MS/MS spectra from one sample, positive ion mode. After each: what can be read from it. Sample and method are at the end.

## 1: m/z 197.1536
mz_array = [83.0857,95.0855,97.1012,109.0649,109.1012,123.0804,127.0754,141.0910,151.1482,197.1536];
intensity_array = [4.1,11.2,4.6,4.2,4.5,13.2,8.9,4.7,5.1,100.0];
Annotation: Likely formula C12H20O2 ([M+H]+, ion C12H21O2+). Retention 582 s.
Assigned peaks: 197.1536: precursor; 151.1482: C11H19+ (CH2O2 lost); 141.0910: C8H13O2+ (C4H8 lost); 127.0754: C7H11O2+ (C5H10 lost); 123.0804: C8H11O+ (C4H10O lost); 109.1012: C8H13+ (C4H8O2 lost); 109.0649: C7H9O+ (C5H12O lost); 97.1012: C7H13+; 95.0855: C7H11+; 83.0857: C6H11+
Candidates for C12H20O2 [M+H]+, with the chance of each: 3,4,5-Trimethyl-5-pentyl-5H-furan-2-one, CCCCCC1(C)OC(=O)C(C)=C1C: 9%; 2-hexyl-2,5-dimethylfuran-3-one, CCCCCCC1(C)OC(C)=CC1=O: 4%; 4-hexyl-5,5-dimethylfuran-2-one, CCCCCCC1=CC(=O)OC1(C)C: 3%; something else: 84%

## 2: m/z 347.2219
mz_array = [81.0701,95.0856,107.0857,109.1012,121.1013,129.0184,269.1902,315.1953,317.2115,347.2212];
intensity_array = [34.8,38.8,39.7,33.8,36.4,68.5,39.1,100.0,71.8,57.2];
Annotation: Likely formula C21H30O4 ([M+H]+, ion C21H31O4+). Retention 583 s.
Assigned peaks: 347.2212: precursor; 317.2115: C20H29O3+ (CH2O lost); 315.1953: C20H27O3+ (CH4O lost); 269.1902: C19H25O+ (C2H6O3 lost); 129.0184: C5H5O4+; 121.1013: C9H13+; 109.1012: C8H13+; 107.0857: C8H11+; 95.0856: C7H11+; 81.0701: C6H9+

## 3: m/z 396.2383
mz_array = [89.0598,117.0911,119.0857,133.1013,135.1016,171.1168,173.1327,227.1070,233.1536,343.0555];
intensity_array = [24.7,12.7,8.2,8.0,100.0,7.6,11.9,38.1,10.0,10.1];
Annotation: Likely formula C21H30O6 ([M+NH4]+, ion C21H34NO6+). Retention 585 s.
Assigned peaks: 233.1536: C15H21O2+; 173.1327: C13H17+; 171.1168: C13H15+; 135.1016: C6H15O3+; 133.1013: C10H13+; 119.0857: C9H11+; 117.0911: C6H13O2+

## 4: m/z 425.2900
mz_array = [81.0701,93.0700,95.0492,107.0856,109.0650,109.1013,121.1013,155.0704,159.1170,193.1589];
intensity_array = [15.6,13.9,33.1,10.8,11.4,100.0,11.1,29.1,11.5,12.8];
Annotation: Composition C24H41O6+; not identified further. Retention 586 s.
Assigned peaks: 193.1589: C13H21O+; 159.1170: C12H15+; 155.0704: C8H11O3+; 121.1013: C9H13+; 109.1013: C8H13+; 109.0650: C7H9O+; 107.0856: C8H11+; 95.0492: C6H7O+; 93.0700: C7H9+; 81.0701: C6H9+

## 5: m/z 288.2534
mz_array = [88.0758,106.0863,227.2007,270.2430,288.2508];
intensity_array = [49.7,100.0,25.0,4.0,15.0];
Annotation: Lauryl diethanolamide, CCCCCCCCCCCC(=O)N(CCO)CCO or a close isomer (C16H33NO3, [M+H]+). Likely class: Fatty Acyls. Retention 588 s.
Assigned peaks: 288.2508: precursor; 227.2007: C14H27O2+ (C2H7NO lost); 106.0863: C4H12NO2+; 88.0758: C4H10NO+
Candidates for C16H33NO3 [M+H]+, with the chance of each: Lauryl diethanolamide, CCCCCCCCCCCC(=O)N(CCO)CCO: 10%; something else: 90%

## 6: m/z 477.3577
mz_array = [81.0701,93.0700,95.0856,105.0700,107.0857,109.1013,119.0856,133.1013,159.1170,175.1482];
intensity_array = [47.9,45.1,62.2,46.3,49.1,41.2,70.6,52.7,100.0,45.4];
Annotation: Likely formula C29H48O5 ([M+H]+, ion C29H49O5+). Retention 589 s.
Assigned peaks: 175.1482: C13H19+; 159.1170: C12H15+; 133.1013: C10H13+; 119.0856: C9H11+; 109.1013: C8H13+; 107.0857: C8H11+; 105.0700: C8H9+; 95.0856: C7H11+; 93.0700: C7H9+; 81.0701: C6H9+

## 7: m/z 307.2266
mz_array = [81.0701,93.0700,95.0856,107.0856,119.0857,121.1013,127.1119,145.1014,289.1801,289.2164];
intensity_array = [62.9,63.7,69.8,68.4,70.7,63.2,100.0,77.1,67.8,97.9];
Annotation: Likely formula C19H30O3 ([M+H]+, ion C19H31O3+). Retention 590 s.
Assigned peaks: 289.2164: C19H29O2+ (H2O lost); 145.1014: C11H13+; 127.1119: C8H15O+; 121.1013: C9H13+; 119.0857: C9H11+; 107.0856: C8H11+; 95.0856: C7H11+; 93.0700: C7H9+; 81.0701: C6H9+
Candidates for C19H30O3 [M+H]+, with the chance of each: Xylarinorditerpene H, CC12CCOC1C1=CCC3C(C)(O)C(O)CCC3(C)C1CC2: 4%; Oxandrolone, CC12COC(=O)CC1CCC1C2CCC2(C)C1CCC2(C)O: 4%; 16-alpha-hydroxyandrosterone, CC12CCC3C(CCC4CC(O)CCC43C)C1CC(O)C2=O: 3%; something else: 89%

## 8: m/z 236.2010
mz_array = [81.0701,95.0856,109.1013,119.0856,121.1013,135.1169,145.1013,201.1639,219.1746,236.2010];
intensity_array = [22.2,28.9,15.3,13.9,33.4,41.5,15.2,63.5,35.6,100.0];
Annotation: Composition C15H26NO+; not identified further. Retention 590 s.
Assigned peaks: 236.2010: precursor; 219.1746: C15H23O+ (NH3 lost); 201.1639: C15H21+ (H2O + NH3 lost); 135.1169: C10H15+; 121.1013: C9H13+; 119.0856: C9H11+; 109.1013: C8H13+; 95.0856: C7H11+; 81.0701: C6H9+

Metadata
Source given for the study: environmental samples
Mass spectrometer: Q Exactive
Study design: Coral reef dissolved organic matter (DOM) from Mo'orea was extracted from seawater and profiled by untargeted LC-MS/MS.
Material: seawater DOM (PPL extract)
Method: Q Exactive LC-MS/MS, PPL extract
Setting: coral reef, Mo'orea
Title: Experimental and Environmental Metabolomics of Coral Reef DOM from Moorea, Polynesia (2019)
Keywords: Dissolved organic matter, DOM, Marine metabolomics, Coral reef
